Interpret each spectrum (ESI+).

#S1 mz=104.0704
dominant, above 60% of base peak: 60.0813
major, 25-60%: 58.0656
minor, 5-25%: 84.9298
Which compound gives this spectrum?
C4H10NO2+; most likely C4H9NO2 as [M+H]+. No structure assigned. Confidence 0.91. RT 0.3 min. Collision energy 53.
Possible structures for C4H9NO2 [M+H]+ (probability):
- N-Ethylglycine, CCNCC(=O)O, p=0.26
- Dimethylglycine, CN(C)CC(=O)O, p=0.08
- Methyl L-alaninate, COC(=O)C(C)N, p=0.04
- something else, p=0.62
Peaks:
- 60.0813 C3H10N+ loss of CO2
- 58.0656 C3H8N+ loss of CH2O2

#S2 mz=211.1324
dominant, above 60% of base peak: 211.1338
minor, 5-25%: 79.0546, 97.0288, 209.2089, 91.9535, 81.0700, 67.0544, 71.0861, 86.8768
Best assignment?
Composition C12H19O3+; not identified further. Confidence 0.92. RT 0.7 min. Collision energy 53.
Peaks:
- 211.1338 precursor
- 97.0288 C5H5O2+
- 81.0700 C6H9+
- 79.0546 C6H7+
- 71.0861 C5H11+
- 67.0544 C5H7+

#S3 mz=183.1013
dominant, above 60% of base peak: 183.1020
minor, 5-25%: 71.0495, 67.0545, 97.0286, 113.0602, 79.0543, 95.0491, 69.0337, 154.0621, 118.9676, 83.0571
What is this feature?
C10H15O3+; most likely C10H14O3 as [M+H]+. No structure assigned. Confidence 0.97. RT 0.7 min. Collision energy 53.
Possible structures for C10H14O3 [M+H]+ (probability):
- Isogermicidin B, CCCc1cc(O)c(CC)c(=O)o1, p=0.38
- 4-hydroxy-3,6-dimethyl-5-propylpyran-2-one, CCCc1c(C)oc(=O)c(C)c1O, p=0.08
- 6-(hydroxymethyl)-3-methyl-2-propylpyran-4-one, CCCc1oc(CO)cc(=O)c1C, p=0.05
- Germicidin A/B, CCc1c(O)cc(C(C)C)oc1=O, p=0.04
- something else, p=0.45
Peaks:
- 183.1020 precursor
- 154.0621 C8H10O3+•
- 113.0602 C6H9O2+ loss of C4H6O
- 97.0286 C5H5O2+ loss of C5H10O
- 95.0491 C6H7O+ loss of C4H8O2
- 79.0543 C6H7+
- 71.0495 C4H7O+
- 69.0337 C4H5O+
- 67.0545 C5H7+

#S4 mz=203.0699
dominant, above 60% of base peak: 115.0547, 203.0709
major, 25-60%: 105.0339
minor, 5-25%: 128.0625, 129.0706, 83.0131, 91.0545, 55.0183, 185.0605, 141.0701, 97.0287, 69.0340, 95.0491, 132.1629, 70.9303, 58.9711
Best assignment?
Composition C12H11O3+; not identified further. Confidence 1.00. RT 0.8 min. Collision energy 53.
Peaks:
- 203.0709 precursor
- 185.0605 C12H9O2+ loss of H2O
- 141.0701 C11H9+ loss of CH2O3
- 129.0706 C10H9+ loss of C2H2O3
- 128.0625 C10H8+•
- 115.0547 C9H7+ loss of C3H4O3
- 105.0339 C7H5O+ loss of C5H6O2
- 97.0287 C5H5O2+
- 95.0491 C6H7O+
- 91.0545 C7H7+
- 83.0131 C4H3O2+
- 69.0340 C4H5O+
- 55.0183 C3H3O+

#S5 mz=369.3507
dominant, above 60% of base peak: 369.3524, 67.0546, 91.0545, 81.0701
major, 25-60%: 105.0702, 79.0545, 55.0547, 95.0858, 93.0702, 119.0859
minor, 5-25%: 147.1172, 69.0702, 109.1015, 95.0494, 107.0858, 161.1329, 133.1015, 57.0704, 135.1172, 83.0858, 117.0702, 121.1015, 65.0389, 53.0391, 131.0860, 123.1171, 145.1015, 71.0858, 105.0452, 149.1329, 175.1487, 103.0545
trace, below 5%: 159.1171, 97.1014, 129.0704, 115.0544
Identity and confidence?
Composition C27H45+; not identified further. Confidence 0.98. RT 0.9 min. Collision energy 53.
Peaks:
- 369.3524 precursor
- 175.1487 C13H19+
- 161.1329 C12H17+
- 159.1171 C12H15+
- 149.1329 C11H17+
- 147.1172 C11H15+
- 145.1015 C11H13+
- 135.1172 C10H15+
- 133.1015 C10H13+
- 131.0860 C10H11+
- 129.0704 C10H9+
- 123.1171 C9H15+
- 121.1015 C9H13+
- 119.0859 C9H11+
- 117.0702 C9H9+
- 115.0544 C9H7+
- 109.1015 C8H13+
- 107.0858 C8H11+
- 105.0702 C8H9+
- 103.0545 C8H7+
- 97.1014 C7H13+
- 95.0858 C7H11+
- 93.0702 C7H9+
- 91.0545 C7H7+
- 83.0858 C6H11+
- 81.0701 C6H9+
- 79.0545 C6H7+
- 71.0858 C5H11+
- 69.0702 C5H9+
- 67.0546 C5H7+
- 65.0389 C5H5+
- 57.0704 C4H9+
- 55.0547 C4H7+
- 53.0391 C4H5+

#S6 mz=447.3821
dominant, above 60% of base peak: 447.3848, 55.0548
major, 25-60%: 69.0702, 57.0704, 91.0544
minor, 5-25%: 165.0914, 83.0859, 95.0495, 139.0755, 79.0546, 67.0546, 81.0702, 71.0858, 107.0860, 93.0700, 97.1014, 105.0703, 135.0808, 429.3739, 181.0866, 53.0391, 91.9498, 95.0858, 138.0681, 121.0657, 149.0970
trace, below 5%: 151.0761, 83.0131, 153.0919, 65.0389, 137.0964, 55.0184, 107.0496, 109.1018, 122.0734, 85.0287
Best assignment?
Composition C29H51O3+; not identified further. Confidence 1.00. RT 0.9 min. Collision energy 53.
Peaks:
- 447.3848 precursor
- 429.3739 C29H49O2+ loss of H2O
- 181.0866 C10H13O3+
- 165.0914 C10H13O2+
- 153.0919 C9H13O2+
- 151.0761 C9H11O2+
- 149.0970 C10H13O+
- 139.0755 C8H11O2+
- 137.0964 C9H13O+
- 135.0808 C9H11O+
- 121.0657 C8H9O+
- 109.1018 C8H13+
- 107.0860 C8H11+
- 107.0496 C7H7O+
- 105.0703 C8H9+
- 97.1014 C7H13+
- 95.0858 C7H11+
- 95.0495 C6H7O+
- 93.0700 C7H9+
- 91.0544 C7H7+
- 85.0287 C4H5O2+
- 83.0859 C6H11+
- 83.0131 C4H3O2+
- 81.0702 C6H9+
- 79.0546 C6H7+
- 71.0858 C5H11+
- 69.0702 C5H9+
- 67.0546 C5H7+
- 65.0389 C5H5+
- 57.0704 C4H9+
- 55.0548 C4H7+
- 55.0184 C3H3O+
- 53.0391 C4H5+

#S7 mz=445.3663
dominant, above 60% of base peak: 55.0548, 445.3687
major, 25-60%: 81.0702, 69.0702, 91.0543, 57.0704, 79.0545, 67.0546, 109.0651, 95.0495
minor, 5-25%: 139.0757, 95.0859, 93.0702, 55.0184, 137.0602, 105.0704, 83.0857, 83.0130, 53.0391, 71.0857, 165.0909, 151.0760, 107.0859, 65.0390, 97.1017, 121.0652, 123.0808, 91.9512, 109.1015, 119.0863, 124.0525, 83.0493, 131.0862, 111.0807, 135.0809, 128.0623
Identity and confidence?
Composition C29H49O3+; not identified further. Confidence 0.98. RT 0.9 min. Collision energy 53.
Peaks:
- 445.3687 precursor
- 165.0909 C10H13O2+
- 151.0760 C9H11O2+
- 139.0757 C8H11O2+
- 137.0602 C8H9O2+
- 135.0809 C9H11O+
- 131.0862 C10H11+
- 123.0808 C8H11O+
- 121.0652 C8H9O+
- 119.0863 C9H11+
- 111.0807 C7H11O+
- 109.1015 C8H13+
- 109.0651 C7H9O+
- 107.0859 C8H11+
- 105.0704 C8H9+
- 97.1017 C7H13+
- 95.0859 C7H11+
- 95.0495 C6H7O+
- 93.0702 C7H9+
- 91.0543 C7H7+
- 83.0857 C6H11+
- 83.0493 C5H7O+
- 83.0130 C4H3O2+
- 81.0702 C6H9+
- 79.0545 C6H7+
- 71.0857 C5H11+
- 69.0702 C5H9+
- 67.0546 C5H7+
- 65.0390 C5H5+
- 57.0704 C4H9+
- 55.0548 C4H7+
- 55.0184 C3H3O+
- 53.0391 C4H5+

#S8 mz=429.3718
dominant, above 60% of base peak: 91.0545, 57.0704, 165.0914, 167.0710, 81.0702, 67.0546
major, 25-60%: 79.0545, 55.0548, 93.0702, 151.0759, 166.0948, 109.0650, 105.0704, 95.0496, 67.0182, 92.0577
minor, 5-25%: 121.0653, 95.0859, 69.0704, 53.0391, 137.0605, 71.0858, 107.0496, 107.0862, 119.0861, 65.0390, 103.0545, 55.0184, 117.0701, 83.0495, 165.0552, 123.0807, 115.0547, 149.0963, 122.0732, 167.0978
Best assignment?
Composition C29H49O2+; not identified further. Confidence 0.97. RT 0.9 min. Collision energy 53.
Possible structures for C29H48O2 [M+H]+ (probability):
- Cc1c(C)c2c(c(C)c1O)C=CC(C)(CCCC(C)CCCC(C)CCCC(C)C)O2, p=0.36
- CC(=CCC1=C(C)C(=O)C(C)=C(C)C1=O)CCCC(C)CCCC(C)CCCC(C)C, p=0.10
- something else, p=0.54
Peaks:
- 165.0914 C10H13O2+
- 151.0759 C9H11O2+
- 149.0963 C10H13O+
- 137.0605 C8H9O2+
- 123.0807 C8H11O+
- 122.0732 C8H10O+•
- 121.0653 C8H9O+
- 119.0861 C9H11+
- 117.0701 C9H9+
- 115.0547 C9H7+
- 109.0650 C7H9O+
- 107.0862 C8H11+
- 107.0496 C7H7O+
- 105.0704 C8H9+
- 103.0545 C8H7+
- 95.0859 C7H11+
- 95.0496 C6H7O+
- 93.0702 C7H9+
- 91.0545 C7H7+
- 83.0495 C5H7O+
- 81.0702 C6H9+
- 79.0545 C6H7+
- 71.0858 C5H11+
- 69.0704 C5H9+
- 67.0546 C5H7+
- 67.0182 C4H3O+
- 65.0390 C5H5+
- 57.0704 C4H9+
- 55.0548 C4H7+
- 55.0184 C3H3O+
- 53.0391 C4H5+

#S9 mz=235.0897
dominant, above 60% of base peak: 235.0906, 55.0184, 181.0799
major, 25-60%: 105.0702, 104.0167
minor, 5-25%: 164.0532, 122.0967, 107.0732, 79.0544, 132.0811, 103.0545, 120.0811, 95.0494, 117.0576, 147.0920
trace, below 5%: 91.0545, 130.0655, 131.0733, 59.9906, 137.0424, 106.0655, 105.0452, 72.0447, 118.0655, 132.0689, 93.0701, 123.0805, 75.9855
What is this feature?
C12H15N2OS+; most likely C12H14N2OS as [M+H]+. No structure assigned. Confidence 0.94. RT 0.9 min. Collision energy 53.
Possible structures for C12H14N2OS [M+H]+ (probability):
- 2-(2,6-dimethylphenyl)imino-1,3-thiazinan-4-one, Cc1cccc(C)c1N=C1NC(=O)CCS1, p=0.49
- 2-(2,4-dimethylphenyl)imino-1,3-thiazinan-4-one, Cc1ccc(N=C2NC(=O)CCS2)c(C)c1, p=0.13
- something else, p=0.38
Peaks:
- 235.0906 precursor
- 181.0799 C9H13N2S+ loss of C3H2O
- 164.0532 C9H10NS+ loss of C3H5NO
- 147.0920 C9H11N2+ loss of C3H4OS
- 132.0811 C9H10N+
- 130.0655 C9H8N+
- 122.0967 C8H12N+
- 120.0811 C8H10N+
- 117.0576 C8H7N+•
- 107.0732 C7H9N+•
- 105.0702 C8H9+
- 104.0167 C3H6NOS+
- 103.0545 C8H7+
- 95.0494 C6H7O+
- 91.0545 C7H7+
- 79.0544 C6H7+
- 59.9906 CH2NS+
- 55.0184 C3H3O+

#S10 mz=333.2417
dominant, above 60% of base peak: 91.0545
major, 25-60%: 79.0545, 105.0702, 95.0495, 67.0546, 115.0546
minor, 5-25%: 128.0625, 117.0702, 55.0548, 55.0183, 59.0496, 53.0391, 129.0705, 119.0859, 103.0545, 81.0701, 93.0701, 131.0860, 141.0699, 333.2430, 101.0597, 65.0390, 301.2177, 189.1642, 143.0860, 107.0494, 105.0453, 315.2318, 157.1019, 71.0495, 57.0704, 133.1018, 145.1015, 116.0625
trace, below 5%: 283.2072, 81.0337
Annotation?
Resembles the [M+H]+ spectrum of Corticosterone (CC12CCC(=O)C=C1CCC1C2C(O)CC2(C)C(C(=O)CO)CCC12, m/z 347.2217); the precursor differs by +H2 -O. Formula C21H32O3, [M+H]+. Likely change: a carbonyl reduced to CH2. Treat the relationship as a lead only. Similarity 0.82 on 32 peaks. RT 0.9 min. Collision energy 53.
Peaks:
- 333.2430 precursor
- 157.1019 C12H13+
- 145.1015 C11H13+
- 143.0860 C11H11+
- 141.0699 C11H9+
- 133.1018 C10H13+
- 131.0860 C10H11+
- 129.0705 C10H9+
- 128.0625 C10H8+•
- 119.0859 C9H11+
- 117.0702 C9H9+
- 115.0546 C9H7+
- 107.0494 C7H7O+
- 105.0702 C8H9+
- 103.0545 C8H7+
- 95.0495 C6H7O+
- 93.0701 C7H9+
- 91.0545 C7H7+
- 81.0701 C6H9+
- 79.0545 C6H7+
- 67.0546 C5H7+
- 65.0390 C5H5+
- 55.0548 C4H7+
- 55.0183 C3H3O+
- 53.0391 C4H5+

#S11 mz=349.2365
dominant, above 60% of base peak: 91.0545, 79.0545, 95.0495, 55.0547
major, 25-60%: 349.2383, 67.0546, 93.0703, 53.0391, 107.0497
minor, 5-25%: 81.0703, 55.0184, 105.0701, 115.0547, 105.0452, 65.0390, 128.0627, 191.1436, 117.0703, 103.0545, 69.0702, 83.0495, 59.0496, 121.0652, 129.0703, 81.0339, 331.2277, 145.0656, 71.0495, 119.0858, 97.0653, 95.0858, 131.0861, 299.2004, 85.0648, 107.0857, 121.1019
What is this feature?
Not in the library, but it fragments like Oxandrolone (CC12COC(=O)CC1CCC1C2CCC2(C)C1CCC2(C)O) offset by +42.0106 = +C2H2O. Ion C21H33O4+, neutral C21H32O4. The formula is firmer than the structure. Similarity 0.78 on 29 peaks. RT 1.0 min. Collision energy 53.
Peaks:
- 349.2383 precursor
- 145.0656 C10H9O+
- 131.0861 C10H11+
- 129.0703 C10H9+
- 128.0627 C10H8+•
- 121.1019 C9H13+
- 121.0652 C8H9O+
- 119.0858 C9H11+
- 117.0703 C9H9+
- 115.0547 C9H7+
- 107.0857 C8H11+
- 107.0497 C7H7O+
- 105.0701 C8H9+
- 103.0545 C8H7+
- 97.0653 C6H9O+
- 95.0858 C7H11+
- 95.0495 C6H7O+
- 93.0703 C7H9+
- 91.0545 C7H7+
- 83.0495 C5H7O+
- 81.0703 C6H9+
- 79.0545 C6H7+
- 71.0495 C4H7O+
- 69.0702 C5H9+
- 67.0546 C5H7+
- 65.0390 C5H5+
- 55.0547 C4H7+
- 55.0184 C3H3O+
- 53.0391 C4H5+

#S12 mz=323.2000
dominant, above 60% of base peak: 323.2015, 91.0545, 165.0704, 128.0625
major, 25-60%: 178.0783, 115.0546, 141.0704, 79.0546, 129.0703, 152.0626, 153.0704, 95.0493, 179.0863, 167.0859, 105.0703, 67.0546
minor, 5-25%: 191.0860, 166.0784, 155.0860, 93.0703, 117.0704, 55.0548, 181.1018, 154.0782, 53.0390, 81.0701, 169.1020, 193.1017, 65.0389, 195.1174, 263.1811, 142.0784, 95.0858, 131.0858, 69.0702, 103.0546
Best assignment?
Composition C22H27O2+; not identified further. Confidence 1.00. RT 1.0 min. Collision energy 53.
Peaks:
- 323.2015 precursor
- 263.1811 C20H23+ loss of C2H4O2
- 195.1174 C15H15+
- 193.1017 C15H13+
- 191.0860 C15H11+
- 181.1018 C14H13+
- 179.0863 C14H11+
- 178.0783 C14H10+•
- 169.1020 C13H13+
- 167.0859 C13H11+
- 166.0784 C13H10+•
- 165.0704 C13H9+
- 155.0860 C12H11+
- 154.0782 C12H10+•
- 153.0704 C12H9+
- 152.0626 C12H8+•
- 142.0784 C11H10+•
- 141.0704 C11H9+
- 131.0858 C10H11+
- 129.0703 C10H9+
- 128.0625 C10H8+•
- 117.0704 C9H9+
- 115.0546 C9H7+
- 105.0703 C8H9+
- 103.0546 C8H7+
- 95.0858 C7H11+
- 95.0493 C6H7O+
- 93.0703 C7H9+
- 91.0545 C7H7+
- 81.0701 C6H9+
- 79.0546 C6H7+
- 69.0702 C5H9+
- 67.0546 C5H7+
- 65.0389 C5H5+
- 55.0548 C4H7+
- 53.0390 C4H5+

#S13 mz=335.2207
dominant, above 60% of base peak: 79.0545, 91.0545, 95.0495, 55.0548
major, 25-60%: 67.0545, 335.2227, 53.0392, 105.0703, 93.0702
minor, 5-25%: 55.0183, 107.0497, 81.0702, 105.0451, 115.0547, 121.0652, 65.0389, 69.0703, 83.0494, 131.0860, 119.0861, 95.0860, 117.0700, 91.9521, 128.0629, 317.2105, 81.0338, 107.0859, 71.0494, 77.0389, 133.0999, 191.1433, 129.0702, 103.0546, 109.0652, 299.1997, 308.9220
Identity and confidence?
Composition C20H31O4+; not identified further. Confidence 1.00. RT 1.0 min. Collision energy 53.
Peaks:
- 335.2227 precursor
- 191.1433 C13H19O+
- 131.0860 C10H11+
- 129.0702 C10H9+
- 128.0629 C10H8+•
- 121.0652 C8H9O+
- 119.0861 C9H11+
- 117.0700 C9H9+
- 115.0547 C9H7+
- 109.0652 C7H9O+
- 107.0859 C8H11+
- 107.0497 C7H7O+
- 105.0703 C8H9+
- 103.0546 C8H7+
- 95.0860 C7H11+
- 95.0495 C6H7O+
- 93.0702 C7H9+
- 91.0545 C7H7+
- 83.0494 C5H7O+
- 81.0702 C6H9+
- 81.0338 C5H5O+
- 79.0545 C6H7+
- 77.0389 C6H5+
- 71.0494 C4H7O+
- 69.0703 C5H9+
- 67.0545 C5H7+
- 65.0389 C5H5+
- 55.0548 C4H7+
- 55.0183 C3H3O+
- 53.0392 C4H5+

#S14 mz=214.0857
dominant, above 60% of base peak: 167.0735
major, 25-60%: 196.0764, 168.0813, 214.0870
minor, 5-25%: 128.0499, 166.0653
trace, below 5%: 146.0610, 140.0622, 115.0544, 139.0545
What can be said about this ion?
C13H12NO2+; most likely C13H11NO2 as [M+H]+. No structure assigned. Confidence 0.99. RT 1.0 min. Collision energy 53.
Possible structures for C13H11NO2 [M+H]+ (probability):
- 1-quinolin-2-ylcyclopropane-1-carboxylic acid, O=C(O)C1(c2ccc3ccccc3n2)CC1, p=0.10
- N-phenylanthranilic acid, O=C(O)c1ccccc1Nc1ccccc1, p=0.08
- something else, p=0.82
Peaks:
- 214.0870 precursor
- 196.0764 C13H10NO+ loss of H2O
- 168.0813 C12H10N+ loss of CH2O2
- 167.0735 C12H9N+•
- 166.0653 C12H8N+ loss of CH4O2
- 128.0499 C9H6N+ loss of C4H6O2

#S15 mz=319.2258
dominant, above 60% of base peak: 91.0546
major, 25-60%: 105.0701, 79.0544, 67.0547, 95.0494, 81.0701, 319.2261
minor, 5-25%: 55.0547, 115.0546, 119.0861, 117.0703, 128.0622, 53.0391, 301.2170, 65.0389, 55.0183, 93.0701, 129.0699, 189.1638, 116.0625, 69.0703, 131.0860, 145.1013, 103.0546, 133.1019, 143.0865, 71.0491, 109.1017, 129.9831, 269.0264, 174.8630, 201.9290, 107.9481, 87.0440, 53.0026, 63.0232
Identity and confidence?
Composition C20H31O3+; not identified further. Confidence 1.00. RT 1.0 min. Collision energy 53.
Peaks:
- 319.2261 precursor
- 301.2170 C20H29O2+ loss of H2O
- 189.1638 C14H21+
- 145.1013 C11H13+
- 143.0865 C11H11+
- 133.1019 C10H13+
- 131.0860 C10H11+
- 129.0699 C10H9+
- 128.0622 C10H8+•
- 119.0861 C9H11+
- 117.0703 C9H9+
- 116.0625 C9H8+•
- 115.0546 C9H7+
- 109.1017 C8H13+
- 105.0701 C8H9+
- 103.0546 C8H7+
- 95.0494 C6H7O+
- 93.0701 C7H9+
- 91.0546 C7H7+
- 87.0440 C4H7O2+
- 81.0701 C6H9+
- 79.0544 C6H7+
- 71.0491 C4H7O+
- 69.0703 C5H9+
- 67.0547 C5H7+
- 65.0389 C5H5+
- 63.0232 C5H3+
- 55.0547 C4H7+
- 55.0183 C3H3O+
- 53.0391 C4H5+
- 53.0026 C3HO+

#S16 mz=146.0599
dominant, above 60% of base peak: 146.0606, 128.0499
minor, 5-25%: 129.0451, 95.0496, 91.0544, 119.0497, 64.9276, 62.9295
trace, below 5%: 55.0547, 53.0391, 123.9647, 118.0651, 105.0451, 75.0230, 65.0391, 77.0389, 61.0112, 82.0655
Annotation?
Composition C9H8NO+; not identified further. Possibly formed in the source. Confidence 1.00. RT 1.0 min. Collision energy 53.
Peaks:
- 146.0606 precursor
- 128.0499 C9H6N+ loss of H2O
- 119.0497 C8H7O+ loss of HCN
- 91.0544 C7H7+ loss of C2HNO
- 53.0391 C4H5+ loss of C5H3NO

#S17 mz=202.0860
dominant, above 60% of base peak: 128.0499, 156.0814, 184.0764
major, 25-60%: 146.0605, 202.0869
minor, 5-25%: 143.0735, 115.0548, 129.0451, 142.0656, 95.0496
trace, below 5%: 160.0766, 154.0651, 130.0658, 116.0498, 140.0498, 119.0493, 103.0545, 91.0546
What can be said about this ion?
C12H12NO2+ fits the precursor and fragments; [M+H]+ of C12H11NO2. Structure not assigned. RT 1.1 min. Collision energy 53.
Peaks:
- 202.0869 precursor
- 184.0764 C12H10NO+ loss of H2O
- 160.0766 C10H10NO+ loss of C2H2O
- 156.0814 C11H10N+ loss of CH2O2
- 154.0651 C11H8N+ loss of CH4O2
- 146.0605 C9H8NO+ loss of C3H4O
- 143.0735 C10H9N+•
- 142.0656 C10H8N+ loss of C2H4O2
- 128.0499 C9H6N+ loss of C3H6O2
- 115.0548 C9H7+ loss of C3H5NO2
- 95.0496 C6H7O+

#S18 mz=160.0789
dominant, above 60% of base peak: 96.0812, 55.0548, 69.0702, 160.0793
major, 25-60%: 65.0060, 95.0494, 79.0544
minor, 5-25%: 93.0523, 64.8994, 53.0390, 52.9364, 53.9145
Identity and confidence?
Composition C7H14NOS+; not identified further. Confidence 0.99. RT 1.1 min. Collision energy 53.
Peaks:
- 160.0793 precursor
- 96.0812 C6H10N+ loss of CH4OS
- 95.0494 C6H7O+ loss of CH7NS
- 79.0544 C6H7+ loss of CH7NOS
- 69.0702 C5H9+ loss of C2H5NOS
- 65.0060 CH5OS+ loss of C6H9N
- 55.0548 C4H7+
- 53.0390 C4H5+

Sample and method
Organism: Rattus norvegicus
MS platform: Thermo Q Exactive Orbitrap
Study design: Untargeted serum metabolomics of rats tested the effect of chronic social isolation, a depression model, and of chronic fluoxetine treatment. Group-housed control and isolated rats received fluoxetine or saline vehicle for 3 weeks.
Material: serum
Treatment: fluoxetine
Dose: 15 mg/kg/day
Time: 3 weeks treatment
Health: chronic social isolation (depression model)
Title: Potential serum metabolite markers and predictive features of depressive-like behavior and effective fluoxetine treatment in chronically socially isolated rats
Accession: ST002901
